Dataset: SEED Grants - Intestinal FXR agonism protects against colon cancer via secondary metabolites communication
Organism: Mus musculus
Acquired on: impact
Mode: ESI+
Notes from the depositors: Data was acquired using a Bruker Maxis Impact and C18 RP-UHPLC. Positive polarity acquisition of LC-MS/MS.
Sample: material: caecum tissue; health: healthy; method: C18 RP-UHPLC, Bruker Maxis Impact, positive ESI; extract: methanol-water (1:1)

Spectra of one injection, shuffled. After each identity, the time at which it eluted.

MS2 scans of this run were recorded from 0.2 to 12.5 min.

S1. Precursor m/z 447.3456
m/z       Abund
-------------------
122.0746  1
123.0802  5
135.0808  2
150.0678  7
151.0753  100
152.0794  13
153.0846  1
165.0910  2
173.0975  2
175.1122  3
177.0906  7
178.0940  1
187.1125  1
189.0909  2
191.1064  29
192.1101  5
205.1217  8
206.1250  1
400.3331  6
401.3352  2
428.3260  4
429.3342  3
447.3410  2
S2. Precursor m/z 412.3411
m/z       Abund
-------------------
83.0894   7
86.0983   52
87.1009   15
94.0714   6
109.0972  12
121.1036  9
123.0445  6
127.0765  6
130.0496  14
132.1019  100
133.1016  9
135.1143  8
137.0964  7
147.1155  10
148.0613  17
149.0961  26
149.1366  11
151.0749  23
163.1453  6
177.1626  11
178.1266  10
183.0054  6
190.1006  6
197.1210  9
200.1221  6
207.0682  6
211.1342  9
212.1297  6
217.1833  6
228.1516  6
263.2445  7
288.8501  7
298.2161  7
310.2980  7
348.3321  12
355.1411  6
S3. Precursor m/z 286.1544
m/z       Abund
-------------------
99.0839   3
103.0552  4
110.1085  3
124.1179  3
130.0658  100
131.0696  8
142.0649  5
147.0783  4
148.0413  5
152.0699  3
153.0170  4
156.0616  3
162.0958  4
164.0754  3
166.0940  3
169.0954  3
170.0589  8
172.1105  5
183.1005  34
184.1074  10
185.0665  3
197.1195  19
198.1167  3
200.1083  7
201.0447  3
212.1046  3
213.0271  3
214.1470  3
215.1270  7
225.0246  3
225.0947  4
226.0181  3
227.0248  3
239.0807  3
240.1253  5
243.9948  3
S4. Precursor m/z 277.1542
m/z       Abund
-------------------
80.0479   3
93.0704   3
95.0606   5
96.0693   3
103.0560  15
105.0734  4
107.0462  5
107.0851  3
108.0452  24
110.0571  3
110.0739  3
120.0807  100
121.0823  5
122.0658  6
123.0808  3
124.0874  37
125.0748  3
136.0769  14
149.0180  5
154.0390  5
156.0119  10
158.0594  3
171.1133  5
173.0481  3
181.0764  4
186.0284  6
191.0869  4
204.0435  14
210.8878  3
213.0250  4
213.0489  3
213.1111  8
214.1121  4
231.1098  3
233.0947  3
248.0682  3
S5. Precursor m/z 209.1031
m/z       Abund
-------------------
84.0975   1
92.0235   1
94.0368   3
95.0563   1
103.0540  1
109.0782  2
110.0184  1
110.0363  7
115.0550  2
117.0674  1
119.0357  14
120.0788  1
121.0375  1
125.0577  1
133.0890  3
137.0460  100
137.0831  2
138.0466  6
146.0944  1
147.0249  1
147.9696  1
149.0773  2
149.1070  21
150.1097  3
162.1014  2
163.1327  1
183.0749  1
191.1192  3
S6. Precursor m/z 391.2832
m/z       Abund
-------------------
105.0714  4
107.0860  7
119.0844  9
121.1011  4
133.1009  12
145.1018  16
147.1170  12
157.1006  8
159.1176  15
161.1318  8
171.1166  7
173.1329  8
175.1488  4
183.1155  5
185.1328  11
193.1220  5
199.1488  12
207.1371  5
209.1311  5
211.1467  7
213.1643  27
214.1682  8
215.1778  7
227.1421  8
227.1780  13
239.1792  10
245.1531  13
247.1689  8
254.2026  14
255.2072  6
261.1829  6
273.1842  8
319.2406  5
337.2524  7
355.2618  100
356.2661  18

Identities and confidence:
S1 (447.3456): The ion is C28H47O4+. It comes off at 8.27 min.
S2 (412.3411): The ion is C24H46NO4+. Class: Carboxylic acids and derivatives. It comes off at 6.85 min.
S3 (286.1544): Ion C16H20N3O2+, likely [M+H]+ of C16H19N3O2; structure open. It comes off at 3.47 min.
S4 (277.1542): Ion C15H21N2O3+, likely [M+H]+ of C15H20N2O3; structure open. It comes off at 2.63 min.
S5 (209.1031): Ion C9H13N4O2+, likely [M+H]+ of C9H12N4O2; structure open. It comes off at 0.57 min.
S6 (391.2832): Level 2: cholic acid | C24H40O5 | [M+H-H2O]+ | CC(CCC(=O)O)C1CCC2C3C(O)CC4CC(O)CCC4(C)C3CC(O)C12C Alternative with the same formula: CC(CCC(=O)O)C1CCC2(O)C3C(O)CC4CC(O)CCC4(C)C3CCC12C. It comes off at 5.19 min.
